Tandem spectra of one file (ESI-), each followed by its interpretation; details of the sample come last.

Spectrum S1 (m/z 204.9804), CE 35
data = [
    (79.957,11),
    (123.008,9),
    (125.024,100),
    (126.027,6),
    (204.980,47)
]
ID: Ion C6H5O6S-, likely [M-H]- of C6H6O6S; structure open. RT 2.9 min.
Ranked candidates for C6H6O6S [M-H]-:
Pyrogallol-2-O-sulfate, O=S(=O)(O)Oc1c(O)cccc1O, p=0.06
4-hydroxycatechol sulfate, O=S(=O)(O)Oc1cc(O)ccc1O, p=0.06
Pyrogallol-1-O-sulphate, O=S(=O)(O)Oc1cccc(O)c1O, p=0.04
(3,4-dihydroxyphenyl) hydrogen sulfate, O=S(=O)(O)Oc1ccc(O)c(O)c1 (in silico), p=0.04
none of these, p=0.80
Annotated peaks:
204.980 = precursor
125.024 = C6H5O3- loss of SO3

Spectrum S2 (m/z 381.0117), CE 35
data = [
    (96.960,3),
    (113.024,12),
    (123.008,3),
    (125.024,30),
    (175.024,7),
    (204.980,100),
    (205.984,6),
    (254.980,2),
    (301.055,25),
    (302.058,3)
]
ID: Ion C12H13O12S-, likely [M-H]- of C12H14O12S; structure open. RT 2.9 min.
Annotated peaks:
301.055 = C12H13O9- loss of SO3
204.980 = C6H5O6S-
175.024 = C6H7O6-
125.024 = C6H5O3-
113.024 = C5H5O3-

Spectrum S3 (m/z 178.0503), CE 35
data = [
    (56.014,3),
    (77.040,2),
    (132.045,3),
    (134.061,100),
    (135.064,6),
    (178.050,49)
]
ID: Composition C9H8NO3-; not identified further. RT 2.9 min.
Annotated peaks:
178.050 = precursor
134.061 = C8H8NO- loss of CO2

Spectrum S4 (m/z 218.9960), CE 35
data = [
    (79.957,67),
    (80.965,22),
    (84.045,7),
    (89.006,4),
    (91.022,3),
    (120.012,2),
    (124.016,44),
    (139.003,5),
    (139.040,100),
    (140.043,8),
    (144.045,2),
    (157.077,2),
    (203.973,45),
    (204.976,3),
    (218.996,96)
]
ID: Ion C7H7O6S-, likely [M-H]- of C7H8O6S; structure open. RT 2.9 min.
Ranked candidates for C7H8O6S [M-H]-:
COc1cc(OS(=O)(=O)O)ccc1O (in silico), p=0.13
(4-hydroxy-2-methoxyphenyl) hydrogen sulfate, COc1cc(O)ccc1OS(=O)(=O)O, p=0.09
2-methylpyrogallol sulfate, COc1c(O)cccc1OS(=O)(=O)O, p=0.06
none of these, p=0.72
Annotated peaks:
218.996 = precursor
203.973 = C6H4O6S-•
139.040 = C7H7O3- loss of SO3
124.016 = C6H4O3-•
80.965 = HO3S-

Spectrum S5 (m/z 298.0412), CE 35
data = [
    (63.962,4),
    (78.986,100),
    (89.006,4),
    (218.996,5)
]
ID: Ion C9H16NO6S2-, likely [M-H]- of C9H17NO6S2; structure open. RT 2.9 min.
Annotated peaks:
218.996 = C7H7O6S- loss of C2H9NS
78.986 = CH3O2S-

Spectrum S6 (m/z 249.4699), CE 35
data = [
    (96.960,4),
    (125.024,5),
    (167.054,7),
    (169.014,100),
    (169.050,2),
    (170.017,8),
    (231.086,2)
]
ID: No confident match or formula. RT 2.9 min.

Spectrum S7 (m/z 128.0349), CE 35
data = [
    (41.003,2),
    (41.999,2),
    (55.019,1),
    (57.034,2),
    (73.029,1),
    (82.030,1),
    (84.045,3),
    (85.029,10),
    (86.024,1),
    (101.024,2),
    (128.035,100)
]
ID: Composition C5H6NO3-; not identified further. RT 2.9 min.
Annotated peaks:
128.035 = precursor
101.024 = C4H5O3- loss of HCN
86.024 = C3H4NO2- loss of C2H2O
85.029 = C4H5O2- loss of HNCO
84.045 = C4H6NO- loss of CO2
82.030 = C4H4NO- loss of CH2O2
73.029 = C3H5O2- loss of C2HNO
57.034 = C3H5O- loss of C2HNO2
55.019 = C3H3O- loss of C2H3NO2
41.999 = CNO- loss of C4H6O2
41.003 = C2HO- loss of C3H5NO2

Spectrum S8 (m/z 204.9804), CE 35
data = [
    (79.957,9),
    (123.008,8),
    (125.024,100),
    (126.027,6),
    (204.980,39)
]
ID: Ion C6H5O6S-, likely [M-H]- of C6H6O6S; structure open. RT 2.9 min.
Ranked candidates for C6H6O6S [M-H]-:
Pyrogallol-2-O-sulfate, O=S(=O)(O)Oc1c(O)cccc1O, p=0.06
4-hydroxycatechol sulfate, O=S(=O)(O)Oc1cc(O)ccc1O, p=0.06
Pyrogallol-1-O-sulphate, O=S(=O)(O)Oc1cccc(O)c1O, p=0.04
(3,4-dihydroxyphenyl) hydrogen sulfate, O=S(=O)(O)Oc1ccc(O)c(O)c1 (in silico), p=0.04
none of these, p=0.80
Annotated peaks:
204.980 = precursor
125.024 = C6H5O3- loss of SO3

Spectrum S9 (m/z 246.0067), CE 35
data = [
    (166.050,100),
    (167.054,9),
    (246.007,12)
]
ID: Ion C8H8NO6S-, likely [M-H]- of C8H9NO6S; structure open. RT 2.9 min.
Annotated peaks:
246.007 = precursor
166.050 = C8H8NO3- loss of SO3

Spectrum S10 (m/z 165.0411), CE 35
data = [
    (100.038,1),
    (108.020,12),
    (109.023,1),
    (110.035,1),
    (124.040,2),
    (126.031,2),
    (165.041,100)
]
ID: Composition C6H5N4O2-; not identified further. RT 2.9 min.
Annotated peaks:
165.041 = precursor
126.031 = C4H4N3O2- loss of C2HN
110.035 = C4H4N3O- loss of C2HNO
108.020 = C4H2N3O- loss of C2H3NO

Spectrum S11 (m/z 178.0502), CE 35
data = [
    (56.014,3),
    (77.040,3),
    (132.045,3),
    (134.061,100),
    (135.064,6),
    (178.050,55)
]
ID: Composition C9H8NO3-; not identified further. RT 2.9 min.
Annotated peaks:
178.050 = precursor
134.061 = C8H8NO- loss of CO2

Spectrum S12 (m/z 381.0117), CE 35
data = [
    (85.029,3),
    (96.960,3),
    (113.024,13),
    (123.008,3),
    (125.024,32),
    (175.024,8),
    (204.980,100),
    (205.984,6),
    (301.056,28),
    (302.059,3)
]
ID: Ion C12H13O12S-, likely [M-H]- of C12H14O12S; structure open. RT 2.9 min.
Annotated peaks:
301.056 = C12H13O9- loss of SO3
204.980 = C6H5O6S-
175.024 = C6H7O6-
125.024 = C6H5O3-
113.024 = C5H5O3-

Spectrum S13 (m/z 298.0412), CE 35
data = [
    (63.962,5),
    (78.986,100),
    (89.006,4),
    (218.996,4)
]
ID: Ion C9H16NO6S2-, likely [M-H]- of C9H17NO6S2; structure open. RT 2.9 min.
Ranked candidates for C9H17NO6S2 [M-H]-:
CC(=O)NC(CSCCC(O)S(C)(=O)=O)C(=O)O (in silico), p=0.13
none of these, p=0.87
Annotated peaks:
78.986 = CH3O2S-

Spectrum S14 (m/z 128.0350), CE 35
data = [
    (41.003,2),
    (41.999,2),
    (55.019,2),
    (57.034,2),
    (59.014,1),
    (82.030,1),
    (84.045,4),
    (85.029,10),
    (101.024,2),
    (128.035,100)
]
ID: Composition C5H6NO3-; not identified further. RT 2.9 min.
Annotated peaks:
128.035 = precursor
101.024 = C4H5O3- loss of HCN
85.029 = C4H5O2- loss of HNCO
84.045 = C4H6NO- loss of CO2
82.030 = C4H4NO- loss of CH2O2
59.014 = C2H3O2- loss of C3H3NO
57.034 = C3H5O- loss of C2HNO2
55.019 = C3H3O- loss of C2H3NO2
41.999 = CNO- loss of C4H6O2
41.003 = C2HO- loss of C3H5NO2

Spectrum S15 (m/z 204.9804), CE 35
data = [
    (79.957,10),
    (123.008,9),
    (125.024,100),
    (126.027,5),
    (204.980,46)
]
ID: Ion C6H5O6S-, likely [M-H]- of C6H6O6S; structure open. RT 2.9 min.
Ranked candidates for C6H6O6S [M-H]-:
Pyrogallol-2-O-sulfate, O=S(=O)(O)Oc1c(O)cccc1O, p=0.06
4-hydroxycatechol sulfate, O=S(=O)(O)Oc1cc(O)ccc1O, p=0.06
Pyrogallol-1-O-sulphate, O=S(=O)(O)Oc1cccc(O)c1O, p=0.04
(3,4-dihydroxyphenyl) hydrogen sulfate, O=S(=O)(O)Oc1ccc(O)c(O)c1 (in silico), p=0.04
none of these, p=0.80
Annotated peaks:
204.980 = precursor
125.024 = C6H5O3- loss of SO3

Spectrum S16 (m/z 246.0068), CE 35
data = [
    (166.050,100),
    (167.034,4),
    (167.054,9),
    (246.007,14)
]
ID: Ion C8H8NO6S-, likely [M-H]- of C8H9NO6S; structure open. RT 2.9 min.
Annotated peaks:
246.007 = precursor
167.034 = C8H7O4- loss of HNO2S
166.050 = C8H8NO3- loss of SO3

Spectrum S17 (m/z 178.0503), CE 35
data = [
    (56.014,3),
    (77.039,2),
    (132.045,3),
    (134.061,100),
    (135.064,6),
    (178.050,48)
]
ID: Composition C9H8NO3-; not identified further. RT 2.9 min.
Annotated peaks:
178.050 = precursor
134.061 = C8H8NO- loss of CO2

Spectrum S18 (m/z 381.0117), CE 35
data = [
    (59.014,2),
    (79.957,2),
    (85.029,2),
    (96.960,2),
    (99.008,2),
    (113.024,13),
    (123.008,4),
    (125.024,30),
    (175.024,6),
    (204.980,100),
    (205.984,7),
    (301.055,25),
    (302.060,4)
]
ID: Ion C12H13O12S-, likely [M-H]- of C12H14O12S; structure open. RT 2.9 min.
Annotated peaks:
301.055 = C12H13O9- loss of SO3
204.980 = C6H5O6S-
175.024 = C6H7O6-
125.024 = C6H5O3-
113.024 = C5H5O3-

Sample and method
Mass spectrometer: Thermo Orbitrap Exploris 480
Preparation in this study: Urine mixed 1:1 with acetonitrile, centrifuged, vacuum-dried, redissolved in 2% acetonitrile. Reversed-phase UPLC HSS C18 with Thermo Orbitrap Exploris 480.
Sample metadata: run type: pooled QC; chromatography: Reversed phase; ACQUITY UPLC HSS C18 (100 x 2.1mm,1.8um); material: Urine; sample source: Solvent Mixture
Study: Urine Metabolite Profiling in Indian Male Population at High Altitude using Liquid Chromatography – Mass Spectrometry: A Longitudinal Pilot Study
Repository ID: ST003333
